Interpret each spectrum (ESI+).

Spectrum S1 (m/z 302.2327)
- Big peaks [> 40 %]: 85.0284 [C4H5O2+] / 302.2319 [C16H32NO4+ (precursor)]
- Mid-size peaks [10–40 %]: 243.1589 [C13H23O4+ (loss of C3H9N)]
- Small peaks [≤ 10 %]: 93.0699 [C7H9+] / 123.1162 [C9H15+ (loss of C7H17NO4)] / 132.0297 [C4H6NO4+ (loss of C12H26)] / 155.1086 / 160.9904 / 173.0538 / 244.1625 / 247.0810 / 258.1808 / 283.1146 / 289.1541
The ion is C16H32NO4+. Likely class: Fatty Acyls. RT = 194 s

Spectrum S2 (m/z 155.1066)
- Big peaks [> 40 %]: 95.0844 [C7H11+ (loss of C2H4O2)] / 109.0987 / 137.0959 [C9H13O+ (loss of H2O)] / 155.1062 [C9H15O2+ (precursor)]
- Mid-size peaks [10–40 %]: 93.0696 [C7H9+ (loss of C2H6O2)] / 99.0429 [C5H7O2+ (loss of C4H8)] / 105.0467 / 111.0838 / 115.9619 / 119.0863 / 127.1096 / 131.0503 / 131.9731
- Small peaks [≤ 10 %]: 133.0191
The ion is C9H15O2+. RT = 194 s.
Candidates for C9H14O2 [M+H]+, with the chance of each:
Octahydrocoumarin, trans-(-)-, O=C1CCC2CCCCC2O1 0.09
5-cyclopentyloxolan-2-one, O=C1CCC(C2CCCC2)O1 0.07
5-(1-methylcyclobutyl)oxolan-2-one, CC1(C2CCC(=O)O2)CCC1 0.05
none of these 0.79

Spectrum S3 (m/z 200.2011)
- Big peaks [> 40 %]: 200.2009 [C12H26NO+ (precursor)]
- Mid-size peaks [10–40 %]: 182.1906 [C12H24N+ (loss of H2O)]
- Small peaks [≤ 10 %]: 81.0710 / 83.0838 / 95.0866 / 98.1000 / 99.0809 [C6H11O+ (loss of C6H15N)] / 109.1004 [C8H13+ (loss of C4H13NO)] / 123.0805 / 127.1132 / 165.1607 / 170.2014 / 183.1983 / 191.0587
The ion is C12H26NO+. RT = 195 s

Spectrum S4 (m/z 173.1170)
- Big peaks [> 40 %]: 155.1067 [C9H15O2+ (loss of H2O)]
- Mid-size peaks [10–40 %]: 95.0853 [C7H11+ (loss of C2H6O3)] / 109.1015 [C8H13+ (loss of CH2O2 + H2O)] / 137.0954 [C9H13O+ (loss of 2 H2O)]
- Small peaks [≤ 10 %]: 81.0691 / 85.0290 [C4H5O2+ (loss of C5H12O)] / 99.0429 [C5H7O2+ (loss of C4H10O)] / 99.0790 / 105.0354 / 111.0764 / 119.0857 [C9H11+ (loss of 3 H2O)] / 120.0824 / 127.1094 / 156.1103
Likely formula C9H16O3 ([M+H]+, ion C9H17O3+). RT = 200 s.
Candidates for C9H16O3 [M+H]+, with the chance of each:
4-oxononanoic acid, CCCCCC(=O)CCC(=O)O 0.20
6-(2-hydroxybutyl)oxan-2-one, CCC(O)CC1CCCC(=O)O1 0.06
none of these 0.74

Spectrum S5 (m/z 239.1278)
- Big peaks [> 40 %]: 105.0330 [C7H5O+ (loss of C6H14O3)] / 163.0752 [C10H11O2+ (loss of C3H8O2)]
- Mid-size peaks [10–40 %]: 164.0789
- Small peaks [≤ 10 %]: 77.0376 [C6H5+ (loss of C7H14O4)] / 106.0368
Likely formula C13H18O4 ([M+H]+, ion C13H19O4+). Likely class: Benzene and substituted derivatives. RT = 208 s.
Candidates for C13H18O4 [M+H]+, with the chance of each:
1-(2-hydroxypropoxy)propan-2-yl benzoate, CC(O)COCC(C)OC(=O)c1ccccc1 0.30
3-(3-hydroxypropoxy)propyl benzoate, O=C(OCCCOCCCO)c1ccccc1 0.12
2-(2-hydroxypropoxy)propyl benzoate, CC(O)COC(C)COC(=O)c1ccccc1 0.06
1-(1-hydroxypropan-2-yloxy)propan-2-yl benzoate, CC(CO)OCC(C)OC(=O)c1ccccc1 0.06
2-(1-hydroxypropan-2-yloxy)propyl benzoate, CC(CO)OC(C)COC(=O)c1ccccc1 0.03
none of these 0.43

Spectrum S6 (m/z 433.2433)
- Big peaks [> 40 %]: 227.1281 [C12H19O4+] / 245.1389 [C12H21O5+ (loss of C9H16O4)] / 415.2337
- Mid-size peaks [10–40 %]: 97.1007 [C7H13+] / 125.0955 [C8H13O+] / 171.1013 [C9H15O3+] / 189.1121 [C9H17O4+] / 228.1319 / 397.2241 / 416.2388
- Small peaks [≤ 10 %]: 83.0852 [C6H11+] / 174.9720 / 235.1350 / 246.1419
Best ion formula, uncertain: C21H37O9+. RT = 217 s

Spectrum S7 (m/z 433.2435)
- Big peaks [> 40 %]: 227.1277 [C12H19O4+] / 245.1375 [C12H21O5+ (loss of C9H16O4)] / 415.2335
- Mid-size peaks [10–40 %]: 97.1008 [C7H13+] / 125.0956 [C8H13O+] / 171.1029 / 174.9718 / 189.1131 / 228.1285 / 235.1340 / 397.2223 [C21H33O7+ (loss of 2 H2O)] / 416.2363
- Small peaks [≤ 10 %]: 430.9849 / 431.2994
Best ion formula, uncertain: C21H37O9+. RT = 218 s

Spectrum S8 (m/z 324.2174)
- Big peaks [> 40 %]: 154.1229 [C9H16NO+ (loss of C9H14O3)]
- Mid-size peaks [10–40 %]: 96.0440 [C5H6NO+] / 153.1158 / 306.2058 [C18H28NO3+ (loss of H2O)]
- Small peaks [≤ 10 %]: 95.0828 / 99.0795 [C6H11O+] / 109.0979 / 117.0695 [C9H9+] / 152.1096 / 153.0903 [C9H13O2+ (loss of C9H17NO2)] / 155.1263 / 162.1245 / 171.1056 / 197.0150
The ion is C18H30NO4+. RT = 223 s

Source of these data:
Source: Homo sapiens
MS platform: maXis
Extract: ethanol extraction
Material: stool
Recent antibiotic use: <1 week
Data set: CMI - UVA Fecal Metabolomics 10.11.2018
Keywords: CMI, GNPS, Fecal, Metabolomics
MassIVE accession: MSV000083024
